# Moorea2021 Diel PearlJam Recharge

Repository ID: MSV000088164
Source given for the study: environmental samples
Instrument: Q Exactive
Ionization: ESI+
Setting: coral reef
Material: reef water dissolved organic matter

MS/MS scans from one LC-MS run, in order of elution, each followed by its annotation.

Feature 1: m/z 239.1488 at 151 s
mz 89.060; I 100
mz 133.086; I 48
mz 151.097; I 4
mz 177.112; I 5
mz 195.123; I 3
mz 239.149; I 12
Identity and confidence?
Composition C10H23O6+; not identified further. Likely class: Organooxygen compounds. May be an in-source fragment.
Fragment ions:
- 89.060 = C4H9O2+ (loss of C6H14O4)
- 133.086 = C6H13O3+ (loss of C4H10O3)
- 151.097 = C6H15O4+ (loss of C4H8O2)
- 177.112 = C8H17O4+ (loss of C2H6O2)
- 239.149 = C10H23O6+ (precursor)

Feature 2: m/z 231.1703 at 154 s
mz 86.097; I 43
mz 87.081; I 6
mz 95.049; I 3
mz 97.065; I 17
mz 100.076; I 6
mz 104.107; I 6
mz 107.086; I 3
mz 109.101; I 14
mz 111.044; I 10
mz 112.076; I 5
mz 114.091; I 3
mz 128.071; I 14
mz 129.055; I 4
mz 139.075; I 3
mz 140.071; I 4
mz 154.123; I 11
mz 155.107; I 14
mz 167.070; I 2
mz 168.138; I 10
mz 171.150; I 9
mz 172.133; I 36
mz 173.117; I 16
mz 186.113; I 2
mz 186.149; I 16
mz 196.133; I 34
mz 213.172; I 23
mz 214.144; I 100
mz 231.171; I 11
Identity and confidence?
Composition C11H23N2O3+; not identified further.
Fragment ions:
- 86.097 = C5H12N+ (loss of C6H11NO3)
- 87.081 = C5H11O+ (loss of C6H12N2O2)
- 97.065 = C6H9O+ (loss of C5H14N2O2)
- 100.076 = C5H10NO+ (loss of C6H13NO2)
- 104.107 = C5H14NO+ (loss of C6H9NO2)
- 109.101 = C8H13+ (loss of C3H10N2O3)
- 111.044 = C6H7O2+ (loss of C5H16N2O)
- 112.076 = C6H10NO+ (loss of C5H13NO2)
- 128.071 = C6H10NO2+ (loss of C5H13NO)
- 154.123 = C9H16NO+ (loss of C2H7NO2)
- 155.107 = C9H15O2+ (loss of C2H8N2O)
- 168.138 = C10H18NO+ (loss of CH5NO2)
- 171.150 = C9H19N2O+ (loss of C2H4O2)
- 172.133 = C9H18NO2+ (loss of C2H5NO)
- 173.117 = C9H17O3+ (loss of C2H6N2)
- 186.149 = C10H20NO2+ (loss of CH3NO)
- 196.133 = C11H18NO2+ (loss of H2O + NH3)
- 214.144 = C11H20NO3+ (loss of NH3)
- 231.171 = C11H23N2O3+ (precursor)
Possible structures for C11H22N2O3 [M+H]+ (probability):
- 14% NC(=O)CCCCC(=O)NCCCCCO (in silico)
- 86% not listed

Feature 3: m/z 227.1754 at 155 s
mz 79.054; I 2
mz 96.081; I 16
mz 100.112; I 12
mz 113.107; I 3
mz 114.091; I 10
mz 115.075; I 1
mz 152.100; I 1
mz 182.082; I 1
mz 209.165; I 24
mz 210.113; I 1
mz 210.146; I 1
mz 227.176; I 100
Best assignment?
Composition C12H23N2O2+; not identified further.
Fragment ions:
- 79.054 = C6H7+ (loss of C6H16N2O2)
- 96.081 = C6H10N+ (loss of C6H13NO2)
- 100.112 = C6H14N+ (loss of C6H9NO2)
- 113.107 = C6H13N2+ (loss of C6H10O2)
- 114.091 = C6H12NO+ (loss of C6H11NO)
- 209.165 = C12H21N2O+ (loss of H2O)
- 227.176 = C12H23N2O2+ (precursor)

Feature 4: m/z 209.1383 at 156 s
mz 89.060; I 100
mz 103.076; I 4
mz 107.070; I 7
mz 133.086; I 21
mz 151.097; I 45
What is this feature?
C9H21O5+; most likely C9H20O5 as [M+H]+. No structure assigned.
Fragment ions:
- 89.060 = C4H9O2+ (loss of C5H12O3)
- 103.076 = C5H11O2+ (loss of C4H10O3)
- 107.070 = C4H11O3+ (loss of C5H10O2)
- 133.086 = C6H13O3+ (loss of C3H8O2)
- 151.097 = C6H15O4+ (loss of C3H6O)
Possible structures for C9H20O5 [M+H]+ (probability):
- 16% 2-[2-[2-(2-hydroxyethoxy)ethoxy]ethoxy]propan-1-ol, CC(CO)OCCOCCOCCO (in silico)
- 6% COCCOCCOCCOCCO
- 78% not listed

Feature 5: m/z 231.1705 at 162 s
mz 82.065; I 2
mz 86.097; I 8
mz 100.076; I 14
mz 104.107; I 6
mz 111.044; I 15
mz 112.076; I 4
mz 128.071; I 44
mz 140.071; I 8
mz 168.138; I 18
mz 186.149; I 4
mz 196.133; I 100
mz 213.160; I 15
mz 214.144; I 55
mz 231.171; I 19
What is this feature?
C11H23N2O3+; most likely C11H22N2O3 as [M+H]+. No structure assigned.
Fragment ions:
- 86.097 = C5H12N+ (loss of C6H11NO3)
- 100.076 = C5H10NO+ (loss of C6H13NO2)
- 104.107 = C5H14NO+ (loss of C6H9NO2)
- 111.044 = C6H7O2+ (loss of C5H16N2O)
- 112.076 = C6H10NO+ (loss of C5H13NO2)
- 128.071 = C6H10NO2+ (loss of C5H13NO)
- 168.138 = C10H18NO+ (loss of CH5NO2)
- 186.149 = C10H20NO2+ (loss of CH3NO)
- 196.133 = C11H18NO2+ (loss of H2O + NH3)
- 213.160 = C11H21N2O2+ (loss of H2O)
- 214.144 = C11H20NO3+ (loss of NH3)
- 231.171 = C11H23N2O3+ (precursor)
Possible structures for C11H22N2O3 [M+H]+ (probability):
- 14% NC(=O)CCCCC(=O)NCCCCCO (in silico)
- 86% not listed

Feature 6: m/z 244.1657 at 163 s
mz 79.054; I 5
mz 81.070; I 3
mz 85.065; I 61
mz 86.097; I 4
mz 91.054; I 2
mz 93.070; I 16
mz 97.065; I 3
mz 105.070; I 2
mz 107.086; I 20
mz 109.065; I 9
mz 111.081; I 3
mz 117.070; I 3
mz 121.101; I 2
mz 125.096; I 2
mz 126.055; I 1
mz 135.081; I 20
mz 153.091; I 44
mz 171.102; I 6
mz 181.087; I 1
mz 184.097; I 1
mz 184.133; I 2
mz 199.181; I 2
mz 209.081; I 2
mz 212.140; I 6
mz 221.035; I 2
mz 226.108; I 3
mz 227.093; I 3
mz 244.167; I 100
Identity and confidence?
C11H22N3O3+ fits the precursor and fragments; [M+H]+ of C11H21N3O3. Structure not assigned.
Fragment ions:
- 79.054 = C6H7+ (loss of C5H15N3O3)
- 81.070 = C6H9+ (loss of C5H13N3O3)
- 85.065 = C5H9O+ (loss of C6H13N3O2)
- 86.097 = C5H12N+ (loss of C6H10N2O3)
- 93.070 = C7H9+ (loss of C4H13N3O3)
- 97.065 = C6H9O+ (loss of C5H13N3O2)
- 107.086 = C8H11+ (loss of C3H11N3O3)
- 109.065 = C7H9O+ (loss of C4H13N3O2)
- 111.081 = C7H11O+ (loss of C4H11N3O2)
- 117.070 = C9H9+ (loss of C2H13N3O3)
- 135.081 = C9H11O+ (loss of C2H11N3O2)
- 153.091 = C9H13O2+ (loss of C2H9N3O)
- 171.102 = C9H15O3+ (loss of C2H7N3)
- 212.140 = C10H18N3O2+ (loss of CH4O)
- 244.167 = C11H22N3O3+ (precursor)

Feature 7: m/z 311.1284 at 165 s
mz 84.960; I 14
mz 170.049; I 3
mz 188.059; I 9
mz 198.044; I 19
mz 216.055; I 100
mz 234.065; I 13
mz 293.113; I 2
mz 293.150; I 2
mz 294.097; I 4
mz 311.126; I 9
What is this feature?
Unassigned.

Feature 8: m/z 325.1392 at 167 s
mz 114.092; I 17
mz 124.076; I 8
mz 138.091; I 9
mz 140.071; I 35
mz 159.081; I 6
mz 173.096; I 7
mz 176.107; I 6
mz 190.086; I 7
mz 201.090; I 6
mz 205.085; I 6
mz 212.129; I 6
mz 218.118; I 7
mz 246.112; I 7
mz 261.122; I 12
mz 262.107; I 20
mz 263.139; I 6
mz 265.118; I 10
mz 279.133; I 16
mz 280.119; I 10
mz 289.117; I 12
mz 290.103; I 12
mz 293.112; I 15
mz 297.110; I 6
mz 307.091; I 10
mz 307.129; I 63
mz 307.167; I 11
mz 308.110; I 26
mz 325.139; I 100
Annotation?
Composition C15H21N2O6+; not identified further.
Fragment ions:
- 114.092 = C6H12NO+
- 124.076 = C7H10NO+
- 138.091 = C8H12NO+ (loss of C7H9NO5)
- 140.071 = C7H10NO2+ (loss of C8H11NO4)
- 159.081 = C11H11O+ (loss of C4H10N2O5)
- 173.096 = C12H13O+ (loss of C3H8N2O5)
- 176.107 = C11H14NO+ (loss of C4H7NO5)
- 190.086 = C11H12NO2+ (loss of C4H9NO4)
- 201.090 = C13H13O2+ (loss of C2H8N2O4)
- 212.129 = C11H18NO3+ (loss of C4H3NO3)
- 218.118 = C13H16NO2+ (loss of C2H5NO4)
- 246.112 = C14H16NO3+ (loss of CH5NO3)
- 262.107 = C14H16NO4+ (loss of CH5NO2)
- 263.139 = C14H19N2O3+ (loss of CH2O3)
- 265.118 = C13H17N2O4+ (loss of C2H4O2)
- 280.119 = C14H18NO5+ (loss of CH3NO)
- 290.103 = C15H16NO5+ (loss of H2O + NH3)
- 307.129 = C15H19N2O5+ (loss of H2O)
- 325.139 = C15H21N2O6+ (precursor)

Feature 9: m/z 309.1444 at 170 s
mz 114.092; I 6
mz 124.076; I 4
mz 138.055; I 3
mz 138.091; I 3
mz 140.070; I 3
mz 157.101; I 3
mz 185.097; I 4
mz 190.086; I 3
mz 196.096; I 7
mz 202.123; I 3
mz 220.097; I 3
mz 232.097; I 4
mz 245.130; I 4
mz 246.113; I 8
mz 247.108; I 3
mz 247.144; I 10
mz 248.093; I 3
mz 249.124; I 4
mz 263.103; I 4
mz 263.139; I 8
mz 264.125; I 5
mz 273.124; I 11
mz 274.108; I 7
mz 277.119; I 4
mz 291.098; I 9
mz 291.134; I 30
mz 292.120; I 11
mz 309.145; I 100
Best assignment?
Composition C15H21N2O5+; not identified further.
Fragment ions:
- 114.092 = C6H12NO+ (loss of C9H9NO4)
- 124.076 = C7H10NO+ (loss of C8H11NO4)
- 138.055 = C7H8NO2+ (loss of C8H13NO3)
- 138.091 = C8H12NO+ (loss of C7H9NO4)
- 157.101 = C12H13+ (loss of C3H8N2O5)
- 185.097 = C13H13O+ (loss of C2H8N2O4)
- 190.086 = C11H12NO2+ (loss of C4H9NO3)
- 196.096 = C10H14NO3+ (loss of C5H7NO2)
- 202.123 = C13H16NO+ (loss of C2H5NO4)
- 220.097 = C12H14NO3+ (loss of C3H7NO2)
- 232.097 = C13H14NO3+ (loss of C2H7NO2)
- 246.113 = C14H16NO3+ (loss of CH5NO2)
- 247.108 = C13H15N2O3+ (loss of C2H6O2)
- 247.144 = C14H19N2O2+ (loss of CH2O3)
- 248.093 = C13H14NO4+ (loss of C2H7NO)
- 249.124 = C13H17N2O3+ (loss of C2H4O2)
- 263.103 = C13H15N2O4+ (loss of C2H6O)
- 263.139 = C14H19N2O3+ (loss of CH2O2)
- 273.124 = C15H17N2O3+ (loss of 2 H2O)
- 274.108 = C15H16NO4+ (loss of H2O + NH3)
- 277.119 = C14H17N2O4+ (loss of CH4O)
- 291.134 = C15H19N2O4+ (loss of H2O)
- 309.145 = C15H21N2O5+ (precursor)

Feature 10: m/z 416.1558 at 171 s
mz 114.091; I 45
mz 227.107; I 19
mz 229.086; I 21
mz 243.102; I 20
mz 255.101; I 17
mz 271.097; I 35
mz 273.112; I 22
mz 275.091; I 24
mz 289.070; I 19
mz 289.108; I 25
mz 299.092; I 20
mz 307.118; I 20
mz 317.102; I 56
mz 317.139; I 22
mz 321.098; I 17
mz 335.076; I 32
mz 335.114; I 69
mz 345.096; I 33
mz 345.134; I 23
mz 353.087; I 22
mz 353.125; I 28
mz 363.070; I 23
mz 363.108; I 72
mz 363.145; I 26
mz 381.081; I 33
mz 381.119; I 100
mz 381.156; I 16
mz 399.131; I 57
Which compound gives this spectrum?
Composition C18H26NO10+; not identified further.
Fragment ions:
- 227.107 = C15H15O2+ (loss of C3H11NO8)
- 243.102 = C15H15O3+ (loss of C3H11NO7)
- 255.101 = C16H15O3+ (loss of C2H11NO7)
- 271.097 = C16H15O4+ (loss of C2H11NO6)
- 273.112 = C16H17O4+ (loss of C2H9NO6)
- 275.091 = C15H15O5+ (loss of C3H11NO5)
- 289.070 = C15H13O6+ (loss of C3H13NO4)
- 289.108 = C16H17O5+ (loss of C2H9NO5)
- 299.092 = C17H15O5+ (loss of CH11NO5)
- 307.118 = C16H19O6+ (loss of C2H7NO4)
- 317.102 = C17H17O6+ (loss of CH9NO4)
- 321.098 = C16H17O7+ (loss of C2H9NO3)
- 335.076 = C16H15O8+ (loss of C2H11NO2)
- 335.114 = C17H19O7+ (loss of CH7NO3)
- 345.096 = C18H17O7+ (loss of H9NO3)
- 353.087 = C16H17O9+ (loss of C2H9NO)
- 353.125 = C17H21O8+ (loss of CH5NO2)
- 363.108 = C18H19O8+ (loss of 2 H2O + NH3)
- 381.119 = C18H21O9+ (loss of H2O + NH3)

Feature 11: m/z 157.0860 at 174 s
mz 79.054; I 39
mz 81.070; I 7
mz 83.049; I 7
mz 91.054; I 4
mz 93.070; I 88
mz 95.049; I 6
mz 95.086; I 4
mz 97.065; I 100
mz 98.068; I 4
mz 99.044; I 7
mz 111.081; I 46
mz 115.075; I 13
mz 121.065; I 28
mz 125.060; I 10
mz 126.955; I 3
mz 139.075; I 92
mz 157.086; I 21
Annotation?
Level 3: related to the [M+H]+ ion of Terrein, CC=CC1=CC(=O)C(O)C1O, with +H2 (+2.0157 Da). Ion C8H13O3+, neutral C8H12O3. The scaffold is a hypothesis.
Fragment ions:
- 79.054 = C6H7+ (loss of C2H6O3)
- 81.070 = C6H9+ (loss of C2H4O3)
- 91.054 = C7H7+ (loss of CH6O3)
- 93.070 = C7H9+ (loss of CH2O2 + H2O)
- 95.049 = C6H7O+ (loss of C2H6O2)
- 95.086 = C7H11+ (loss of CH2O3)
- 97.065 = C6H9O+ (loss of C2H4O2)
- 111.081 = C7H11O+ (loss of CH2O2)
- 121.065 = C8H9O+ (loss of 2 H2O)
- 139.075 = C8H11O2+ (loss of H2O)
- 157.086 = C8H13O3+ (precursor)

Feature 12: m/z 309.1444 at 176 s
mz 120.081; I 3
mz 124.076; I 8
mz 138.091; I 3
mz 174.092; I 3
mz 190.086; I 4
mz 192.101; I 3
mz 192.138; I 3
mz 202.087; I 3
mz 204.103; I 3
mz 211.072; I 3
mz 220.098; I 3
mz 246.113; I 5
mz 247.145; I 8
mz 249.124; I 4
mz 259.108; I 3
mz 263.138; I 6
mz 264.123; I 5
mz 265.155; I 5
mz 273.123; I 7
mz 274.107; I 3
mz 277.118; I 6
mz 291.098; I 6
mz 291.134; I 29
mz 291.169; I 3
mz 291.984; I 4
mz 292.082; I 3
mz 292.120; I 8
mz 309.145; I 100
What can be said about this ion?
Composition C15H21N2O5+; not identified further.
Fragment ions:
- 120.081 = C8H10N+ (loss of C7H11NO5)
- 124.076 = C7H10NO+ (loss of C8H11NO4)
- 138.091 = C8H12NO+ (loss of C7H9NO4)
- 174.092 = C11H12NO+ (loss of C4H9NO4)
- 190.086 = C11H12NO2+ (loss of C4H9NO3)
- 192.101 = C11H14NO2+ (loss of C4H7NO3)
- 192.138 = C12H18NO+ (loss of C3H3NO4)
- 202.087 = C12H12NO2+ (loss of C3H9NO3)
- 204.103 = C12H14NO2+ (loss of C3H7NO3)
- 211.072 = C9H11N2O4+ (loss of C6H10O)
- 220.098 = C12H14NO3+ (loss of C3H7NO2)
- 246.113 = C14H16NO3+ (loss of CH5NO2)
- 247.145 = C14H19N2O2+ (loss of CH2O3)
- 249.124 = C13H17N2O3+ (loss of C2H4O2)
- 259.108 = C14H15N2O3+ (loss of CH6O2)
- 263.138 = C14H19N2O3+ (loss of CH2O2)
- 264.123 = C14H18NO4+ (loss of CH3NO)
- 265.155 = C14H21N2O3+ (loss of CO2)
- 273.123 = C15H17N2O3+ (loss of 2 H2O)
- 274.107 = C15H16NO4+ (loss of H2O + NH3)
- 277.118 = C14H17N2O4+ (loss of CH4O)
- 291.134 = C15H19N2O4+ (loss of H2O)
- 309.145 = C15H21N2O5+ (precursor)

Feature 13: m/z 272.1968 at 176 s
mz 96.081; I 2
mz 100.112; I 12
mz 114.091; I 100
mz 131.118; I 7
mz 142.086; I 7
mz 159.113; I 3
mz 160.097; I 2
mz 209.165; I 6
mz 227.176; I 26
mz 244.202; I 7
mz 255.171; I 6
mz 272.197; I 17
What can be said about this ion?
Composition C13H26N3O3+; not identified further. Likely class: Carboxylic acids and derivatives.
Fragment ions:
- 100.112 = C6H14N+ (loss of C7H12N2O3)
- 114.091 = C6H12NO+ (loss of C7H14N2O2)
- 131.118 = C6H15N2O+ (loss of C7H11NO2)
- 142.086 = C7H12NO2+ (loss of C6H14N2O)
- 209.165 = C12H21N2O+ (loss of CH5NO2)
- 227.176 = C12H23N2O2+ (loss of CH3NO)
- 244.202 = C12H26N3O2+ (loss of CO)
- 255.171 = C13H23N2O3+ (loss of NH3)
- 272.197 = C13H26N3O3+ (precursor)
Possible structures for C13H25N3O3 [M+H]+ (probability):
- 10% NC(=O)CCCCCNC(=O)CCCCCNC=O (in silico)
- 90% not listed

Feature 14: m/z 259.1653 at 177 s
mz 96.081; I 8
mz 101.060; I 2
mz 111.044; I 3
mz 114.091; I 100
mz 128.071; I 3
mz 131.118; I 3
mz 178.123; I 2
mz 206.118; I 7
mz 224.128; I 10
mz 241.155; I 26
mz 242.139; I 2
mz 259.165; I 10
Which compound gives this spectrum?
Composition C12H23N2O4+; not identified further.
Fragment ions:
- 96.081 = C6H10N+ (loss of C6H13NO4)
- 114.091 = C6H12NO+ (loss of C6H11NO3)
- 206.118 = C12H16NO2+ (loss of 2 H2O + NH3)
- 224.128 = C12H18NO3+ (loss of H2O + NH3)
- 241.155 = C12H21N2O3+ (loss of H2O)
- 259.165 = C12H23N2O4+ (precursor)

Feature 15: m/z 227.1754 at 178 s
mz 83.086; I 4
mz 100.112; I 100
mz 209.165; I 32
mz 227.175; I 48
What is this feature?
Composition C12H23N2O2+; not identified further.
Fragment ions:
- 100.112 = C6H14N+ (loss of C6H9NO2)
- 209.165 = C12H21N2O+ (loss of H2O)
- 227.175 = C12H23N2O2+ (precursor)

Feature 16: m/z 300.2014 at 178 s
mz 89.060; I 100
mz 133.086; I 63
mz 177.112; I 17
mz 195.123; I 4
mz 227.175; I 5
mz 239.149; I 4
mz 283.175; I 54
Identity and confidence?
Best structure, with high confidence: Hexaethylene glycol, OCCOCCOCCOCCOCCOCCO (C12H26O7, [M+NH4]+).
Fragment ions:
- 89.060 = C4H9O2+
- 133.086 = C6H13O3+ (loss of C6H17NO4)
- 195.123 = C8H19O5+ (loss of C4H11NO2)
- 283.175 = C12H27O7+ (loss of NH3)
Possible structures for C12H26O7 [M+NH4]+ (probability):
- 95% Hexaethylene glycol, OCCOCCOCCOCCOCCOCCO
- 5% not listed

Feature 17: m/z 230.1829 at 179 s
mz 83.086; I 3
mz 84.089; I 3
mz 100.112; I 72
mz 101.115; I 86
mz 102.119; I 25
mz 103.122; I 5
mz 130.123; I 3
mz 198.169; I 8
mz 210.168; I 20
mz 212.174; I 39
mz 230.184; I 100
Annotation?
Unassigned.

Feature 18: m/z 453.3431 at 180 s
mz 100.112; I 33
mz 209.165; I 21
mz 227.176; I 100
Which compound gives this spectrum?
Composition C24H45N4O4+; not identified further.
Fragment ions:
- 100.112 = C6H14N+
- 209.165 = C12H21N2O+
- 227.176 = C12H23N2O2+

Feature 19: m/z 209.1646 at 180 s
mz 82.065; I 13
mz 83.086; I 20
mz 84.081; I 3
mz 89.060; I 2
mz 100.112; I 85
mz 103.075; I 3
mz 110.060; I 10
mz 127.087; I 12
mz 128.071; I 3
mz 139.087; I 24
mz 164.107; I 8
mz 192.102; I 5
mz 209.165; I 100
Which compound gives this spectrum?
Composition C12H21N2O+; not identified further.
Fragment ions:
- 82.065 = C5H8N+ (loss of C7H13NO)
- 83.086 = C6H11+ (loss of C6H10N2O)
- 100.112 = C6H14N+ (loss of C6H7NO)
- 110.060 = C6H8NO+ (loss of C6H13N)
- 127.087 = C6H11N2O+ (loss of C6H10)
- 139.087 = C7H11N2O+ (loss of C5H10)
- 164.107 = C10H14NO+ (loss of C2H7N)
- 209.165 = C12H21N2O+ (precursor)

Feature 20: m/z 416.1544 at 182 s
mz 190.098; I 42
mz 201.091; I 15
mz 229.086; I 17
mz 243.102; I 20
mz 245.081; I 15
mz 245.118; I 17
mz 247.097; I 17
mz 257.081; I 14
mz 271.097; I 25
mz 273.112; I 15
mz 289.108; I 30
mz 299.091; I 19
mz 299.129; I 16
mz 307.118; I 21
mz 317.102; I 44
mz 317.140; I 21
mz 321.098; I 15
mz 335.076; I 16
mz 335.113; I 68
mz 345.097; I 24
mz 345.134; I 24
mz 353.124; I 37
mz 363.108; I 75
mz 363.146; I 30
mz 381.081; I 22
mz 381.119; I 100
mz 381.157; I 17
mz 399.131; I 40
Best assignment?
C18H26NO10+; most likely C18H22O10 as [M+NH4]+. No structure assigned.
Fragment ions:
- 201.091 = C13H13O2+
- 243.102 = C15H15O3+ (loss of C3H11NO7)
- 245.118 = C15H17O3+ (loss of C3H9NO7)
- 247.097 = C14H15O4+ (loss of C4H11NO6)
- 257.081 = C15H13O4+ (loss of C3H13NO6)
- 271.097 = C16H15O4+ (loss of C2H11NO6)
- 273.112 = C16H17O4+ (loss of C2H9NO6)
- 289.108 = C16H17O5+ (loss of C2H9NO5)
- 299.091 = C17H15O5+ (loss of CH11NO5)
- 307.118 = C16H19O6+ (loss of C2H7NO4)
- 317.102 = C17H17O6+ (loss of CH9NO4)
- 335.076 = C16H15O8+ (loss of C2H11NO2)
- 335.113 = C17H19O7+ (loss of CH7NO3)
- 345.097 = C18H17O7+ (loss of H9NO3)
- 353.124 = C17H21O8+ (loss of CH5NO2)
- 363.108 = C18H19O8+ (loss of 2 H2O + NH3)
- 381.119 = C18H21O9+ (loss of H2O + NH3)

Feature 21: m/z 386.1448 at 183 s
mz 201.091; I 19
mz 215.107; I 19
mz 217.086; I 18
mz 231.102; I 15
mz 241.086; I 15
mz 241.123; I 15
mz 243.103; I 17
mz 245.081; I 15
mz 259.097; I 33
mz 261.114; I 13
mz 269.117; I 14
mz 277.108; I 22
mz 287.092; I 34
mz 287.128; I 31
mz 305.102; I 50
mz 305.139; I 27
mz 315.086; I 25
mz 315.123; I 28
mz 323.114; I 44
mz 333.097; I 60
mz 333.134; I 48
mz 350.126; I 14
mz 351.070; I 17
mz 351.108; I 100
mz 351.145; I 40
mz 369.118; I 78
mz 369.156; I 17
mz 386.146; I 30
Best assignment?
Composition C17H24NO9+; not identified further.
Fragment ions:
- 201.091 = C13H13O2+ (loss of C4H11NO7)
- 215.107 = C14H15O2+ (loss of C3H9NO7)
- 217.086 = C13H13O3+ (loss of C4H11NO6)
- 231.102 = C14H15O3+ (loss of C3H9NO6)
- 241.086 = C15H13O3+ (loss of C2H11NO6)
- 241.123 = C16H17O2+ (loss of CH7NO7)
- 243.103 = C15H15O3+ (loss of C2H9NO6)
- 245.081 = C14H13O4+ (loss of C3H11NO5)
- 259.097 = C15H15O4+ (loss of C2H9NO5)
- 277.108 = C15H17O5+ (loss of C2H7NO4)
- 287.092 = C16H15O5+ (loss of CH9NO4)
- 305.102 = C16H17O6+ (loss of CH7NO3)
- 315.086 = C17H15O6+ (loss of H9NO3)
- 323.114 = C16H19O7+ (loss of CH5NO2)
- 333.097 = C17H17O7+ (loss of 2 H2O + NH3)
- 351.108 = C17H19O8+ (loss of H2O + NH3)
- 369.118 = C17H21O9+ (loss of NH3)
- 386.146 = C17H24NO9+ (precursor)

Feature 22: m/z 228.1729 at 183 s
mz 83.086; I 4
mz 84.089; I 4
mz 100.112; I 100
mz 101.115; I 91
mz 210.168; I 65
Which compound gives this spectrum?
Unassigned.
